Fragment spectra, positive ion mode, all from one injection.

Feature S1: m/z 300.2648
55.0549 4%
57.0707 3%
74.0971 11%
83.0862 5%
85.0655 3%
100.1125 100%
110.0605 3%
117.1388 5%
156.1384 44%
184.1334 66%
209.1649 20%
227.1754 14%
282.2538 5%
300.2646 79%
Ion C16H34N3O2+, likely [M+H]+ of C16H33N3O2; structure open. RT 2.6 min.
Structure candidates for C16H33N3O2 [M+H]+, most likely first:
CCCCNC(=O)CCCCC(=O)NCCCCCCN (in silico) 0.17
none of these 0.83
Annotated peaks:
55.0549 C4H7+
74.0971 C4H12N+
83.0862 C6H11+
100.1125 C6H14N+
117.1388 C6H17N2+
156.1384 C9H18NO+
184.1334 C10H18NO2+
227.1754 C12H23N2O2+
300.2646 precursor

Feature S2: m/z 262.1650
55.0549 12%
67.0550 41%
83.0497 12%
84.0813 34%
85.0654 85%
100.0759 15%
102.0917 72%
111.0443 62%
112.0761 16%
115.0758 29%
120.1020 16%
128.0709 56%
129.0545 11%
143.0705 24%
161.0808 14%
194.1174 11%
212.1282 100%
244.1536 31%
Ion C12H24NO5+, likely [M+H]+ of C12H23NO5; structure open. RT 2.5 min.
Annotated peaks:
55.0549 C4H7+
67.0550 C5H7+
83.0497 C5H7O+
84.0813 C5H10N+
85.0654 C5H9O+
100.0759 C5H10NO+
102.0917 C5H12NO+
111.0443 C6H7O2+
112.0761 C6H10NO+
115.0758 C6H11O2+
120.1020 C5H14NO2+
128.0709 C6H10NO2+
129.0545 C6H9O3+
143.0705 C7H11O3+
161.0808 C7H13O4+
194.1174 C11H16NO2+
212.1282 C11H18NO3+

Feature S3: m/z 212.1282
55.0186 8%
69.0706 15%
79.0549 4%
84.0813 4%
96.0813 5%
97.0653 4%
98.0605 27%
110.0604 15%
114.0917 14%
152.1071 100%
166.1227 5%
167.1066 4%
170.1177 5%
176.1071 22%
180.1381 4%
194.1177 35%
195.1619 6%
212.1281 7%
Ion formula C11H18NO3+; adduct and structure open. RT 2.7 min.
Annotated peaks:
55.0186 C3H3O+
69.0706 C5H9+
84.0813 C5H10N+
96.0813 C6H10N+
97.0653 C6H9O+
98.0605 C5H8NO+
110.0604 C6H8NO+
114.0917 C6H12NO+
152.1071 C9H14NO+
166.1227 C10H16NO+
170.1177 C9H16NO2+
176.1071 C11H14NO+
194.1177 C11H16NO2+
212.1281 precursor

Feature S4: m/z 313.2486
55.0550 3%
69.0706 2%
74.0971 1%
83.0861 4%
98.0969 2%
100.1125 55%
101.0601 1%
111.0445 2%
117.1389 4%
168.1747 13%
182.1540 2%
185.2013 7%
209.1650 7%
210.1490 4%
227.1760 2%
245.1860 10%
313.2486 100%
Ion C17H33N2O3+, likely [M+H]+ of C17H32N2O3; structure open. Class: Fatty Acyls. RT 2.6 min.
Structure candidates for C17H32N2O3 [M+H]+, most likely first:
O=C(O)CCCCC(=O)NCCCCCCNC1CCCC1 (in silico) 0.17
none of these 0.83
Annotated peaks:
55.0550 C4H7+
83.0861 C6H11+
100.1125 C6H14N+
117.1389 C6H17N2+
168.1747 C11H22N+
185.2013 C11H25N2+
209.1650 C12H21N2O+
210.1490 C12H20NO2+
227.1760 C12H23N2O2+
245.1860 C12H25N2O3+
313.2486 precursor

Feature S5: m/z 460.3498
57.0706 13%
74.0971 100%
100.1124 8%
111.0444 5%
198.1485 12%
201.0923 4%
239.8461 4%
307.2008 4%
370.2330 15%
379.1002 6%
Ion formula C22H46N5O5+; adduct and structure open. This ion alone may not settle the call. RT 2.5 min.
Annotated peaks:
57.0706 C4H9+
74.0971 C4H12N+
100.1124 C6H14N+
111.0444 C6H7O2+
201.0923 C13H13O2+

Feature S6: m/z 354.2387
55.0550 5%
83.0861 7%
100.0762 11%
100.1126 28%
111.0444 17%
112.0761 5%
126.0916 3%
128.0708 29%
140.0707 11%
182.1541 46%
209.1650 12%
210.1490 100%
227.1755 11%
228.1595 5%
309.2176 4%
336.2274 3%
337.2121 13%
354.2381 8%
Ion formula C18H32N3O4+; adduct and structure open. RT 2.8 min.
Annotated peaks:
55.0550 C4H7+
83.0861 C6H11+
100.0762 C5H10NO+
100.1126 C6H14N+
111.0444 C6H7O2+
112.0761 C6H10NO+
128.0708 C6H10NO2+
140.0707 C7H10NO2+
182.1541 C11H20NO+
209.1650 C12H21N2O+
210.1490 C12H20NO2+
227.1755 C12H23N2O2+
228.1595 C12H22NO3+
309.2176 C17H29N2O3+
354.2381 precursor

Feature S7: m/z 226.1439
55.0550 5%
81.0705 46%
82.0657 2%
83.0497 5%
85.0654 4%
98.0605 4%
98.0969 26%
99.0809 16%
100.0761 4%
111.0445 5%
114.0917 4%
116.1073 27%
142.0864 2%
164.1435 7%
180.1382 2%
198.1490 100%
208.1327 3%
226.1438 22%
Ion formula C12H20NO3+; adduct and structure open. RT 3.0 min.
Annotated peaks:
55.0550 C4H7+
81.0705 C6H9+
83.0497 C5H7O+
98.0969 C6H12N+
99.0809 C6H11O+
100.0761 C5H10NO+
111.0445 C6H7O2+
116.1073 C6H14NO+
164.1435 C11H18N+
198.1490 C11H20NO2+
226.1438 precursor

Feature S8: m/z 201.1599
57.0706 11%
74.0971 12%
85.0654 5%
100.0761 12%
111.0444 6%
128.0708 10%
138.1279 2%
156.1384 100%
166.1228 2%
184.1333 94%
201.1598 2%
Ion formula C10H21N2O2+; adduct and structure open. Class: Fatty Acyls. RT 2.9 min.
Annotated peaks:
57.0706 C4H9+
74.0971 C4H12N+
85.0654 C5H9O+
100.0761 C5H10NO+
128.0708 C6H10NO2+
156.1384 C9H18NO+
184.1333 C10H18NO2+
201.1598 precursor

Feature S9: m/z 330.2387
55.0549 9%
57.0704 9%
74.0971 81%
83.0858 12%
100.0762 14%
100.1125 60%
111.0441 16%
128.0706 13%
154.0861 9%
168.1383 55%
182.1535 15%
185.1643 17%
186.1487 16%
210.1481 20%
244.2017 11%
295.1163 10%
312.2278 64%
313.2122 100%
Ion formula C16H32N3O4+; adduct and structure open. RT 2.6 min.
Annotated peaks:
55.0549 C4H7+
57.0704 C4H9+
74.0971 C4H12N+
83.0858 C6H11+
100.0762 C5H10NO+
100.1125 C6H14N+
111.0441 C6H7O2+
128.0706 C6H10NO2+
154.0861 C8H12NO2+
168.1383 C10H18NO+
186.1487 C10H20NO2+
244.2017 C12H26N3O2+
313.2122 C16H29N2O4+

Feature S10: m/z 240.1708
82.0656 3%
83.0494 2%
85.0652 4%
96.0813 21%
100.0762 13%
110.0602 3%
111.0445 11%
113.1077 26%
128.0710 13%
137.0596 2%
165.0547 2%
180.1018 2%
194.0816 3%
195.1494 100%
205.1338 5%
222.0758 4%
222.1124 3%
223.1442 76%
Ion formula C12H22N3O2+; adduct and structure open. RT 2.5 min.
Annotated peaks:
96.0813 C6H10N+
100.0762 C5H10NO+
111.0445 C6H7O2+
113.1077 C6H13N2+
128.0710 C6H10NO2+
195.1494 C11H19N2O+
205.1338 C12H17N2O+
223.1442 C12H19N2O2+

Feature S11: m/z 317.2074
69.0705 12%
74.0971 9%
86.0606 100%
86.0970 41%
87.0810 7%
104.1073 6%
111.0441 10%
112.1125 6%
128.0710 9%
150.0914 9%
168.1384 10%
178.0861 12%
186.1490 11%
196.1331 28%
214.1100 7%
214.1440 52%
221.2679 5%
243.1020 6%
Ion C15H29N2O5+, likely [M+H]+ of C15H28N2O5; structure open. RT 2.5 min.
Annotated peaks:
69.0705 C5H9+
74.0971 C4H12N+
86.0606 C4H8NO+
86.0970 C5H12N+
87.0810 C5H11O+
104.1073 C5H14NO+
111.0441 C6H7O2+
112.1125 C7H14N+
128.0710 C6H10NO2+
150.0914 C9H12NO+
168.1384 C10H18NO+
186.1490 C10H20NO2+
196.1331 C11H18NO2+
214.1440 C11H20NO3+

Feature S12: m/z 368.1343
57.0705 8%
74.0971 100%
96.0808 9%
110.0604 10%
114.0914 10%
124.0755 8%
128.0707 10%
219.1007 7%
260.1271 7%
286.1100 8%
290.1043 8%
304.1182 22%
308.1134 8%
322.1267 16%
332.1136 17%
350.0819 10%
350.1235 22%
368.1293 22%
Ion C17H22NO8+, likely [M+H]+ of C17H21NO8; structure open. RT 2.7 min.
Annotated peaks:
57.0705 C4H9+
74.0971 C4H12N+
96.0808 C6H10N+
110.0604 C6H8NO+
114.0914 C6H12NO+
124.0755 C7H10NO+
128.0707 C6H10NO2+
304.1182 C16H18NO5+
308.1134 C15H18NO6+
332.1136 C17H18NO6+
350.1235 C17H20NO7+

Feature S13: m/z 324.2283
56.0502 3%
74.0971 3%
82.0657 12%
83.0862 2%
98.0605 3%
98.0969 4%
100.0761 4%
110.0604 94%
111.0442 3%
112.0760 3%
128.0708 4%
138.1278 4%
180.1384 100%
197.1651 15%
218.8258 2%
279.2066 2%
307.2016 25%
Ion formula C17H30N3O3+; adduct and structure open. RT 3.0 min.
Annotated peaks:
82.0657 C5H8N+
98.0969 C6H12N+
100.0761 C5H10NO+
110.0604 C6H8NO+
128.0708 C6H10NO2+
180.1384 C11H18NO+
197.1651 C11H21N2O+
307.2016 C17H27N2O3+

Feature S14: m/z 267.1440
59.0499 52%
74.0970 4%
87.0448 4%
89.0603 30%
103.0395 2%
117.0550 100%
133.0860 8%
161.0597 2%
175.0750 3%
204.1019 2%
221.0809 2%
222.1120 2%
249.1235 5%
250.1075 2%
Ion C11H23O7+, likely [M+H]+ of C11H22O7; structure open. RT 2.6 min.
Annotated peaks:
59.0499 C3H7O+
87.0448 C4H7O2+
89.0603 C4H9O2+
117.0550 C5H9O3+
133.0860 C6H13O3+

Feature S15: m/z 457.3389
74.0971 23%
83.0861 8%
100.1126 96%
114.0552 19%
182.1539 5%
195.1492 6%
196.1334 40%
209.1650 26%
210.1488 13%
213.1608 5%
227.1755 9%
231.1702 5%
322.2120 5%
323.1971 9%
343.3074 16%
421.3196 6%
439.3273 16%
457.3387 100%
Ion C23H45N4O5+, likely [M+H]+ of C23H44N4O5; structure open. RT 2.7 min.
Annotated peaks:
74.0971 C4H12N+
83.0861 C6H11+
100.1126 C6H14N+
114.0552 C5H8NO2+
182.1539 C11H20NO+
195.1492 C11H19N2O+
196.1334 C11H18NO2+
209.1650 C12H21N2O+
210.1488 C12H20NO2+
213.1608 C11H21N2O2+
227.1755 C12H23N2O2+
231.1702 C11H23N2O3+
343.3074 C18H39N4O2+
421.3196 C23H41N4O3+
457.3387 precursor

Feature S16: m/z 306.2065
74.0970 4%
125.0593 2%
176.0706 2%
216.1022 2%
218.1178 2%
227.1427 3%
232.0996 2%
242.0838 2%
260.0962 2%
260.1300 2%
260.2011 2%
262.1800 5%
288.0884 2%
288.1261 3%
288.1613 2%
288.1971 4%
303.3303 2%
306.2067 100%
Ion formula C18H28NO3+; adduct and structure open. RT 2.7 min.
Annotated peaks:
74.0970 C4H12N+
125.0593 C7H9O2+
176.0706 C10H10NO2+
218.1178 C13H16NO2+
260.2011 C17H26NO+
262.1800 C16H24NO2+
288.1971 C18H26NO2+
306.2067 precursor

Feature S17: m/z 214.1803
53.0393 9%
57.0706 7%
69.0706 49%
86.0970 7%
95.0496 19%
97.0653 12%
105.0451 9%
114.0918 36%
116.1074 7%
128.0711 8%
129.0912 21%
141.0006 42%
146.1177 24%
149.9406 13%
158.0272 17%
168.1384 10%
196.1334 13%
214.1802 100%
Ion C12H24NO2+, likely [M+H]+ of C12H23NO2; structure open. RT 2.6 min.
Annotated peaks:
53.0393 C4H5+
57.0706 C4H9+
69.0706 C5H9+
86.0970 C5H12N+
95.0496 C6H7O+
97.0653 C6H9O+
114.0918 C6H12NO+
116.1074 C6H14NO+
128.0711 C6H10NO2+
129.0912 C7H13O2+
146.1177 C7H16NO2+
168.1384 C10H18NO+
214.1802 precursor

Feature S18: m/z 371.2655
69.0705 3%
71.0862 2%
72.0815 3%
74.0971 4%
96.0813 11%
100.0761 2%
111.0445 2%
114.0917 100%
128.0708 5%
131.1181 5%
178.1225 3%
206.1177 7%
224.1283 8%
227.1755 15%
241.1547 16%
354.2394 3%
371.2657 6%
Ion C18H35N4O4+, likely [M+H]+ of C18H34N4O4; structure open. RT 2.6 min.
Structure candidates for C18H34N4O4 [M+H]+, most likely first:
NC(=O)CCCCCNC(=O)CCCCC(=O)NCCCCCC(N)=O (in silico) 0.07
NC(=O)CCCCCNC(=O)CCCCCNC(=O)CCCCC(N)=O (in silico) 0.04
none of these 0.89
Annotated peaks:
74.0971 C4H12N+
96.0813 C6H10N+
114.0917 C6H12NO+
128.0708 C6H10NO2+
131.1181 C6H15N2O+
224.1283 C12H18NO3+
227.1755 C12H23N2O2+
241.1547 C12H21N2O3+
371.2657 precursor

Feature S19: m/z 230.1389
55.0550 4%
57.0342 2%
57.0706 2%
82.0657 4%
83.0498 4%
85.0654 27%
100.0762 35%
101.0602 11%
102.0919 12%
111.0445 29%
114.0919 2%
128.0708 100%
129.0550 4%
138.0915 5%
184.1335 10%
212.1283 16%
Ion C11H20NO4+, likely [M+H]+ of C11H19NO4; structure open. RT 2.7 min.
Annotated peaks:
83.0498 C5H7O+
85.0654 C5H9O+
100.0762 C5H10NO+
101.0602 C5H9O2+
102.0919 C5H12NO+
111.0445 C6H7O2+
128.0708 C6H10NO2+
138.0915 C8H12NO+
184.1335 C10H18NO2+
212.1283 C11H18NO3+

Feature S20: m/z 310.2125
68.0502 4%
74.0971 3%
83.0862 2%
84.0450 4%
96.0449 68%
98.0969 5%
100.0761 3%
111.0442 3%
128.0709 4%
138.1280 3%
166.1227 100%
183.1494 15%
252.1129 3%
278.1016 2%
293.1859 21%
Ion formula C16H28N3O3+; adduct and structure open. RT 2.7 min.
Annotated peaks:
84.0450 C4H6NO+
96.0449 C5H6NO+
98.0969 C6H12N+
166.1227 C10H16NO+
183.1494 C10H19N2O+
293.1859 C16H25N2O3+

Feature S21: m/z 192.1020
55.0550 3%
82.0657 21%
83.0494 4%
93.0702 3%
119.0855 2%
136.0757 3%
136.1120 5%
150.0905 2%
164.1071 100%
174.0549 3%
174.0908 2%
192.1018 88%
Ion formula C11H14NO2+; adduct and structure open. RT 2.7 min.
Annotated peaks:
82.0657 C5H8N+
136.1120 C9H14N+
164.1071 C10H14NO+
192.1018 precursor

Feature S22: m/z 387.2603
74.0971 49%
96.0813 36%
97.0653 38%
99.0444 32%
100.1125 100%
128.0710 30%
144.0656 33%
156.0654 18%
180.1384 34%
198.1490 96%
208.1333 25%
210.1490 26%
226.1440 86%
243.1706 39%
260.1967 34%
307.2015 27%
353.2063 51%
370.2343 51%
Ion C18H35N4O5+, likely [M+H]+ of C18H34N4O5; structure open. RT 2.5 min.
Annotated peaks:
74.0971 C4H12N+
96.0813 C6H10N+
97.0653 C6H9O+
99.0444 C5H7O2+
100.1125 C6H14N+
128.0710 C6H10NO2+
144.0656 C6H10NO3+
156.0654 C7H10NO3+
180.1384 C11H18NO+
198.1490 C11H20NO2+
208.1333 C12H18NO2+
210.1490 C12H20NO2+
226.1440 C12H20NO3+
243.1706 C12H23N2O3+
260.1967 C12H26N3O3+
370.2343 C18H32N3O5+

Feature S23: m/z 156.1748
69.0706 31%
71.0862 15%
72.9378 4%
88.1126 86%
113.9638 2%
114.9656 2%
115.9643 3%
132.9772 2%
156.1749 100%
Ion formula C10H22N+; adduct and structure open. RT 2.7 min.
Annotated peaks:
69.0706 C5H9+
71.0862 C5H11+
88.1126 C5H14N+
156.1749 precursor

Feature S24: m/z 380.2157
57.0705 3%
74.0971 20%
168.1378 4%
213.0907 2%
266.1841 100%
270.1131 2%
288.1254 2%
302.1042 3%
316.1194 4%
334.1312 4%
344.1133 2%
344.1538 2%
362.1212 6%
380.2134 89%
Not annotated. RT 3.0 min.

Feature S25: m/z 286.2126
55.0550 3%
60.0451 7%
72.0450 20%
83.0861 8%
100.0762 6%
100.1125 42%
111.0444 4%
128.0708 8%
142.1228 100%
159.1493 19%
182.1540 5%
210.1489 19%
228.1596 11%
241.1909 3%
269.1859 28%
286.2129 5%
Ion formula C14H28N3O3+; adduct and structure open. RT 2.6 min.
Annotated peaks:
60.0451 C2H6NO+
72.0450 C3H6NO+
83.0861 C6H11+
100.0762 C5H10NO+
100.1125 C6H14N+
111.0444 C6H7O2+
128.0708 C6H10NO2+
142.1228 C8H16NO+
159.1493 C8H19N2O+
182.1540 C11H20NO+
210.1489 C12H20NO2+
228.1596 C12H22NO3+
269.1859 C14H25N2O3+
286.2129 precursor

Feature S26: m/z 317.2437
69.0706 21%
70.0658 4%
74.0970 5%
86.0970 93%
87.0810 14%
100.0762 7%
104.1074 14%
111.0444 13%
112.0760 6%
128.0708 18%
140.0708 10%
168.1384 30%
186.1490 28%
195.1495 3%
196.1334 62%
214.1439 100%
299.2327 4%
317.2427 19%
Ion C16H33N2O4+, likely [M+H]+ of C16H32N2O4; structure open. RT 2.9 min.
Structure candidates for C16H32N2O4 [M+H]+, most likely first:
O=C(CCCCC(=O)NCCCCCO)NCCCCCO (in silico) 0.15
none of these 0.85
Annotated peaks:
69.0706 C5H9+
70.0658 C4H8N+
74.0970 C4H12N+
86.0970 C5H12N+
87.0810 C5H11O+
100.0762 C5H10NO+
104.1074 C5H14NO+
111.0444 C6H7O2+
112.0760 C6H10NO+
128.0708 C6H10NO2+
140.0708 C7H10NO2+
168.1384 C10H18NO+
186.1490 C10H20NO2+
214.1439 C11H20NO3+
317.2427 precursor

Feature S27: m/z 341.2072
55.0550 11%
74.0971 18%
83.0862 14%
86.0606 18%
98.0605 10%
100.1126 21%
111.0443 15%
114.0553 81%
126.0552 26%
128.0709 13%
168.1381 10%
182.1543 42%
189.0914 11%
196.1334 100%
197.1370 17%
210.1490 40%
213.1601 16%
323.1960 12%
Ion formula C17H29N2O5+; adduct and structure open. RT 3.0 min.
Annotated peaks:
55.0550 C4H7+
74.0971 C4H12N+
83.0862 C6H11+
86.0606 C4H8NO+
98.0605 C5H8NO+
100.1126 C6H14N+
111.0443 C6H7O2+
114.0553 C5H8NO2+
126.0552 C6H8NO2+
128.0709 C6H10NO2+
168.1381 C10H18NO+
182.1543 C11H20NO+
196.1334 C11H18NO2+
210.1490 C12H20NO2+
213.1601 C11H21N2O2+

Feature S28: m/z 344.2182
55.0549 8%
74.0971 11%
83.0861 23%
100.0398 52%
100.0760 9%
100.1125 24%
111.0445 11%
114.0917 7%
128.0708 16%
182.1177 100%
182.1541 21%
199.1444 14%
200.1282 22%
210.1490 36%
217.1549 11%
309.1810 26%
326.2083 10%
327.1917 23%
Ion C16H30N3O5+, likely [M+H]+ of C16H29N3O5; structure open. RT 2.7 min.
Annotated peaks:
55.0549 C4H7+
74.0971 C4H12N+
83.0861 C6H11+
100.0398 C4H6NO2+
100.0760 C5H10NO+
100.1125 C6H14N+
111.0445 C6H7O2+
114.0917 C6H12NO+
128.0708 C6H10NO2+
182.1177 C10H16NO2+
182.1541 C11H20NO+
199.1444 C10H19N2O2+
200.1282 C10H18NO3+
210.1490 C12H20NO2+
217.1549 C10H21N2O3+
309.1810 C16H25N2O4+
326.2083 C16H28N3O4+
327.1917 C16H27N2O5+

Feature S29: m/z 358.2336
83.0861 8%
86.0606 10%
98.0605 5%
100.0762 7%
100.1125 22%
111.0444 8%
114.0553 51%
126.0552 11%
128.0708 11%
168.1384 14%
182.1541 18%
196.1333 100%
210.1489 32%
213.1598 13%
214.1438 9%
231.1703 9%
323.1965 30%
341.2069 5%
Ion formula C17H32N3O5+; adduct and structure open. RT 3.0 min.
Annotated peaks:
83.0861 C6H11+
86.0606 C4H8NO+
98.0605 C5H8NO+
100.0762 C5H10NO+
100.1125 C6H14N+
111.0444 C6H7O2+
114.0553 C5H8NO2+
126.0552 C6H8NO2+
128.0708 C6H10NO2+
168.1384 C10H18NO+
182.1541 C11H20NO+
196.1333 C11H18NO2+
210.1489 C12H20NO2+
213.1598 C11H21N2O2+
214.1438 C11H20NO3+
231.1703 C11H23N2O3+

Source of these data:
Source given for the study: environmental samples
MS platform: Q Exactive
Setting: shipboard incubation experiment
Material: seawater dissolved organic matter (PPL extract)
Method: LC-MS/MS positive mode, Q Exactive
Study: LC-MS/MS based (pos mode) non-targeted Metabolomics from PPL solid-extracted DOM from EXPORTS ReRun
Tags: dom, EXPORTS, Marine Metabolomics
Accession: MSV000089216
